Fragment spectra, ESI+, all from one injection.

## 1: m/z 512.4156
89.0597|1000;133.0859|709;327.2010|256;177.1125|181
Ion C26H58NO8+, likely [M+NH4]+ of C26H54O8; structure open. Likely class: Organooxygen compounds. Eluted at 6.9 min.
Structure candidates for C26H54O8 [M+NH4]+, most likely first: 30% Dodecylheptaglycol, CCCCCCCCCCCCOCCOCCOCCOCCOCCOCCOCCO; 5% CCCCCCCCCCC(C)OCCOCCOCCOCCOCCOCCOCCO (in silico); 65% something else
Assigned peaks: 89.0597 C4H9O2+; 133.0859 C6H13O3+; 177.1125 C8H17O4+; 327.2010 C14H31O8+

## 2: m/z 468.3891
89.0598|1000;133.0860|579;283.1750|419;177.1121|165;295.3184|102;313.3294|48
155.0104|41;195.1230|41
Ion C24H54NO7+, likely [M+NH4]+ of C24H50O7; structure open. Likely class: Organooxygen compounds. Eluted at 6.9 min.
Structure candidates for C24H50O7 [M+NH4]+, most likely first: 15% Hexaethylene glycol monododecyl ether, CCCCCCCCCCCCOCCOCCOCCOCCOCCOCCO; 5% CCCCCCCCCCC(C)OCCOCCOCCOCCOCCOCCO (in silico); 4% CCCCCCCC(CCCC)OCCOCCOCCOCCOCCOCCO; 76% something else
Assigned peaks: 195.1230 C8H19O5+; 283.1750 C12H27O7+

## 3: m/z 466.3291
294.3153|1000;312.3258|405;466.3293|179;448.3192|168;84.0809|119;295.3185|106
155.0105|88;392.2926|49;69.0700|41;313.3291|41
Ion C23H49NO6P+, likely [M+H]+ of C23H48NO6P; structure open. Likely class: Glycerophospholipids. Eluted at 7.0 min.
Assigned peaks: 69.0700 C5H9+; 84.0809 C5H10N+; 155.0105 C3H8O5P+; 294.3153 C20H40N+; 312.3258 C20H42NO+; 392.2926 C20H43NO4P+ loss of C3H6O2; 448.3192 C23H47NO5P+ loss of H2O; 466.3293 precursor

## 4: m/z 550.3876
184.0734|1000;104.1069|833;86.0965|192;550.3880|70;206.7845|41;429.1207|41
LPC 20:1, C28H56NO7P, [M+H]+; lysophosphatidylcholine by its class-specific fragments. Eluted at 7.0 min.
Assigned peaks: 86.0965 C5H12N+; 104.1069 C5H14NO+; 184.0734 C5H15NO4P+; 550.3880 precursor

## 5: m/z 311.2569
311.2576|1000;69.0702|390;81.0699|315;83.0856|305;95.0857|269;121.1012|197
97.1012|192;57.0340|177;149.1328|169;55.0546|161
The ion is C19H35O3+. Likely class: Glycerolipids. Eluted at 7.0 min.
Assigned peaks: 55.0546 C4H7+; 57.0340 C3H5O+; 69.0702 C5H9+; 81.0699 C6H9+; 83.0856 C6H11+; 95.0857 C7H11+; 97.1012 C7H13+; 121.1012 C9H13+; 149.1328 C11H17+; 311.2576 precursor

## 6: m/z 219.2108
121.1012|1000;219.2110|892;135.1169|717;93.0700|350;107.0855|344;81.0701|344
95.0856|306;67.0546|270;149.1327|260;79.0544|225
The ion is C16H27+. Possibly formed in the source. Eluted at 7.0 min.
Assigned peaks: 67.0546 C5H7+; 79.0544 C6H7+; 81.0701 C6H9+; 93.0700 C7H9+; 95.0856 C7H11+; 107.0855 C8H11+; 121.1012 C9H13+ loss of C7H14; 135.1169 C10H15+ loss of C6H12; 149.1327 C11H17+ loss of C5H10; 219.2110 precursor

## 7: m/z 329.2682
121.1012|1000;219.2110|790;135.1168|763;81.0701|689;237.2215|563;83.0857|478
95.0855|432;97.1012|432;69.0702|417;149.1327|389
Ion C19H37O4+, likely [M+H]+ of C19H36O4; structure open. Likely class: Glycerolipids. Eluted at 7.0 min.
Assigned peaks: 69.0702 C5H9+; 81.0701 C6H9+; 83.0857 C6H11+; 95.0855 C7H11+; 97.1012 C7H13+; 121.1012 C9H13+; 135.1168 C10H15+; 149.1327 C11H17+; 219.2110 C16H27+; 237.2215 C16H29O+ loss of C3H8O3

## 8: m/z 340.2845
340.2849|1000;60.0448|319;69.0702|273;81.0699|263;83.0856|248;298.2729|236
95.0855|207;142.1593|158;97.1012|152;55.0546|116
Ion C20H38NO3+, likely [M+H]+ of C20H37NO3; structure open. Likely class: Fatty Acyls. Eluted at 7.1 min.
Assigned peaks: 55.0546 C4H7+; 60.0448 C2H6NO+; 69.0702 C5H9+; 81.0699 C6H9+; 83.0856 C6H11+; 95.0855 C7H11+; 97.1012 C7H13+; 142.1593 C9H20N+; 298.2729 C18H36NO2+ loss of C2H2O; 340.2849 precursor

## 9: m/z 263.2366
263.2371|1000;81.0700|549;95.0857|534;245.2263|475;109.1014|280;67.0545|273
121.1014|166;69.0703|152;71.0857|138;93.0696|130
The ion is C18H31O+. Likely class: Fatty Acyls. Eluted at 7.1 min.
Assigned peaks: 67.0545 C5H7+; 69.0703 C5H9+; 71.0857 C5H11+; 81.0700 C6H9+; 93.0696 C7H9+; 95.0857 C7H11+; 109.1014 C8H13+; 121.1014 C9H13+; 245.2263 C18H29+ loss of H2O; 263.2371 precursor

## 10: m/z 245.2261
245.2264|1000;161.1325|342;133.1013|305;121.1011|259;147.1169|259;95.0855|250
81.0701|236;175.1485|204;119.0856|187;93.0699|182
The ion is C18H29+. Eluted at 7.2 min.
Assigned peaks: 81.0701 C6H9+; 93.0699 C7H9+; 95.0855 C7H11+; 119.0856 C9H11+; 121.1011 C9H13+; 133.1013 C10H13+; 147.1169 C11H15+ loss of C7H14; 161.1325 C12H17+ loss of C6H12; 175.1485 C13H19+ loss of C5H10; 245.2264 precursor

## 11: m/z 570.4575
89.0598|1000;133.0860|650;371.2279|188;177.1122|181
Ion C29H64NO9+, likely [M+NH4]+ of C29H60O9; structure open. Likely class: Organooxygen compounds. Eluted at 7.3 min.
Structure candidates for C29H60O9 [M+NH4]+, most likely first: 26% CCCCCCCCCCCC(C)OCCOCCOCCOCCOCCOCCOCCOCCO; 14% CCCCCCCCCCCCCOCCOCCOCCOCCOCCOCCOCCOCCO; 4% CCCCCCCCCCC(CC)OCCOCCOCCOCCOCCOCCOCCOCCO (in silico); 3% CCCCCCC(CCCCCC)OCCOCCOCCOCCOCCOCCOCCOCCO (in silico); 53% something else
Assigned peaks: 89.0598 C4H9O2+; 133.0860 C6H13O3+; 177.1122 C8H17O4+; 371.2279 C16H35O9+

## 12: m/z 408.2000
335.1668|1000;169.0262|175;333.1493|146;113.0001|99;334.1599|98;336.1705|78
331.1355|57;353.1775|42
Unassigned. Eluted at 7.3 min.

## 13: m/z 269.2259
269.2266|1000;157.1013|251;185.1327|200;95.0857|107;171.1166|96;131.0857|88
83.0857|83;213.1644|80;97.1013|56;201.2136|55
The ion is C20H29+. Eluted at 7.3 min.
Assigned peaks: 83.0857 C6H11+; 95.0857 C7H11+; 97.1013 C7H13+; 131.0857 C10H11+; 157.1013 C12H13+; 171.1166 C13H15+ loss of C7H14; 185.1327 C14H17+ loss of C6H12; 213.1644 C16H21+ loss of C4H8; 269.2266 precursor

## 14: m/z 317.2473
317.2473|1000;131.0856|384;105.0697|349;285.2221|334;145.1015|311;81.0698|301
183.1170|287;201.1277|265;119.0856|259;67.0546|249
The ion is C21H33O2+. Eluted at 7.3 min.
Assigned peaks: 67.0546 C5H7+; 81.0698 C6H9+; 105.0697 C8H9+; 119.0856 C9H11+; 131.0856 C10H11+; 145.1015 C11H13+; 201.1277 C14H17O+; 285.2221 C20H29O+ loss of CH4O; 317.2473 precursor

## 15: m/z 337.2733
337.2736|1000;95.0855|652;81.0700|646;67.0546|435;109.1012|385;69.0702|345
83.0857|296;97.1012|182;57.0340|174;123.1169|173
The ion is C21H37O3+. Eluted at 7.4 min.
Assigned peaks: 57.0340 C3H5O+; 67.0546 C5H7+; 69.0702 C5H9+; 81.0700 C6H9+; 83.0857 C6H11+; 95.0855 C7H11+; 97.1012 C7H13+; 109.1012 C8H13+; 123.1169 C9H15+; 337.2736 precursor

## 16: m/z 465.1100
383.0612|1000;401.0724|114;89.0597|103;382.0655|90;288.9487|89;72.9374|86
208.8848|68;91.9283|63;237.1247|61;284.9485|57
Unknown. Eluted at 7.5 min.

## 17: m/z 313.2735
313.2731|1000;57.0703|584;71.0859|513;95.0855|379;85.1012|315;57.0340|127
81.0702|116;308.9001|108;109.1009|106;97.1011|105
The ion is C19H37O3+. Likely class: Glycerolipids. Eluted at 7.5 min.
Assigned peaks: 57.0340 C3H5O+; 57.0703 C4H9+; 71.0859 C5H11+; 81.0702 C6H9+; 85.1012 C6H13+; 95.0855 C7H11+; 97.1011 C7H13+; 109.1009 C8H13+; 313.2731 precursor

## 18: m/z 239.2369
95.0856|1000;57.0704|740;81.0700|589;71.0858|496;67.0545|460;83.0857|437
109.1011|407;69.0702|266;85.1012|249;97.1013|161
The ion is C16H31O+. Likely class: Fatty Acyls. Eluted at 7.5 min.
Assigned peaks: 57.0704 C4H9+; 67.0545 C5H7+; 69.0702 C5H9+; 71.0858 C5H11+; 81.0700 C6H9+; 83.0857 C6H11+; 85.1012 C6H13+; 95.0856 C7H11+; 97.1013 C7H13+; 109.1011 C8H13+

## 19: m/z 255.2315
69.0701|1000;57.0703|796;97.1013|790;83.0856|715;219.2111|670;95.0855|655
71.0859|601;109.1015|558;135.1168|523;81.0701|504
The ion is C16H31O2+. Likely class: Fatty Acyls. Eluted at 7.6 min.
Assigned peaks: 57.0703 C4H9+; 69.0701 C5H9+; 71.0859 C5H11+; 81.0701 C6H9+; 83.0856 C6H11+; 95.0855 C7H11+; 97.1013 C7H13+; 109.1015 C8H13+; 135.1168 C10H15+; 219.2111 C16H27+ loss of 2 H2O

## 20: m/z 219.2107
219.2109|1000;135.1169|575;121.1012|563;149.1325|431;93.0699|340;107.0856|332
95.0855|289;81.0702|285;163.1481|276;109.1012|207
The ion is C16H27+. Eluted at 7.6 min.
Assigned peaks: 81.0702 C6H9+; 93.0699 C7H9+; 95.0855 C7H11+; 107.0856 C8H11+; 109.1012 C8H13+; 121.1012 C9H13+ loss of C7H14; 135.1169 C10H15+ loss of C6H12; 149.1325 C11H17+ loss of C5H10; 163.1481 C12H19+ loss of C4H8; 219.2109 precursor

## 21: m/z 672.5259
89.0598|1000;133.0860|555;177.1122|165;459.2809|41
Ion C34H74NO11+, likely [M+NH4]+ of C34H70O11; structure open. Likely class: Organooxygen compounds. Eluted at 7.6 min.
Structure candidates for C34H70O11 [M+NH4]+, most likely first: 28% CCCCCCCCCCCCCCOCCOCCOCCOCCOCCOCCOCCOCCOCCOCCO; 5% CCCCCCCCCCCCC(C)OCCOCCOCCOCCOCCOCCOCCOCCOCCOCCO (in silico); 67% something else
Assigned peaks: 89.0598 C4H9O2+; 133.0860 C6H13O3+; 177.1122 C8H17O4+; 459.2809 C20H43O11+

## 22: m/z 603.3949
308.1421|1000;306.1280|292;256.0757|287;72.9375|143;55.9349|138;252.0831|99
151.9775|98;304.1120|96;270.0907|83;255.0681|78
Unknown. Eluted at 7.6 min.

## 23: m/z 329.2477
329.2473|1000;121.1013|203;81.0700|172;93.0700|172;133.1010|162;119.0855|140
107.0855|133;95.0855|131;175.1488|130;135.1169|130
The ion is C22H33O2+. Likely class: Fatty Acyls. Eluted at 7.6 min.
Assigned peaks: 81.0700 C6H9+; 93.0700 C7H9+; 95.0855 C7H11+; 107.0855 C8H11+; 119.0855 C9H11+; 121.1013 C9H13+; 133.1010 C10H13+; 135.1169 C10H15+; 175.1488 C13H19+; 329.2473 precursor

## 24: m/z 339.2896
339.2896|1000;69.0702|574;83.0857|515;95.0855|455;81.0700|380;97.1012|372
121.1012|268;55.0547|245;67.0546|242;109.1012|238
The ion is C21H39O3+. Likely class: Glycerolipids. Eluted at 7.7 min.
Assigned peaks: 55.0547 C4H7+; 67.0546 C5H7+; 69.0702 C5H9+; 81.0700 C6H9+; 83.0857 C6H11+; 95.0855 C7H11+; 97.1012 C7H13+; 109.1012 C8H13+; 121.1012 C9H13+; 339.2896 precursor

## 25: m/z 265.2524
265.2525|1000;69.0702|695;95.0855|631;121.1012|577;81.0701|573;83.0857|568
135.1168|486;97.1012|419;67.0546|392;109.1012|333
The ion is C18H33O+. Likely class: Fatty Acyls. Eluted at 7.7 min.
Assigned peaks: 67.0546 C5H7+; 69.0702 C5H9+; 81.0701 C6H9+; 83.0857 C6H11+; 95.0855 C7H11+; 97.1012 C7H13+; 109.1012 C8H13+; 121.1012 C9H13+; 135.1168 C10H15+; 265.2525 precursor

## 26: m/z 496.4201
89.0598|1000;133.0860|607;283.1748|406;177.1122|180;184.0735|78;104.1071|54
Ion C26H58NO7+, likely [M+NH4]+ of C26H54O7; structure open. Likely class: Organooxygen compounds. Eluted at 7.7 min.
Structure candidates for C26H54O7 [M+NH4]+, most likely first: 30% 3,6,9,12,15,18-Hexaoxadotriacontan-1-ol, CCCCCCCCCCCCCCOCCOCCOCCOCCOCCOCCO; 7% CCCCCCCCCCCCC(C)OCCOCCOCCOCCOCCOCCO (in silico); 63% something else
Assigned peaks: 283.1748 C12H27O7+

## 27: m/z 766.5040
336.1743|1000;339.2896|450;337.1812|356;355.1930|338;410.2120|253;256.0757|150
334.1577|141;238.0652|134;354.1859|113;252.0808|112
Unassigned. Eluted at 7.7 min.

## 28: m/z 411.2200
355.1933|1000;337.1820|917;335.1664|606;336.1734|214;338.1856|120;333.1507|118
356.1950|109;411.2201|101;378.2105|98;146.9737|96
Unknown. Eluted at 7.7 min.

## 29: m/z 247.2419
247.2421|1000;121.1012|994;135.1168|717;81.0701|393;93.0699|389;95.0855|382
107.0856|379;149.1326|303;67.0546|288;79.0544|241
The ion is C18H31+. Eluted at 7.7 min.
Assigned peaks: 67.0546 C5H7+; 79.0544 C6H7+; 81.0701 C6H9+; 93.0699 C7H9+; 95.0855 C7H11+; 107.0856 C8H11+; 121.1012 C9H13+; 135.1168 C10H15+; 149.1326 C11H17+ loss of C7H14; 247.2421 precursor

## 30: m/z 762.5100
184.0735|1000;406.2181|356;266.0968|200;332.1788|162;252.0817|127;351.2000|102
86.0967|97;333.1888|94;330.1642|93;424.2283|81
Precursor ion composition C43H73NO8P+; no structure assigned. Eluted at 7.8 min.
Assigned peaks: 86.0967 C5H12N+; 184.0735 C5H15NO4P+; 252.0817 C19H10N+; 266.0968 C20H12N+; 406.2181 C29H28NO+

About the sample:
Sample origin: Mus musculus
MS platform: Q Exactive
Sample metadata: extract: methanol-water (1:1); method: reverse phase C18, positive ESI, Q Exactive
Title: ABX 3D Mouse Plates 1-16
Tags: 3DMouse
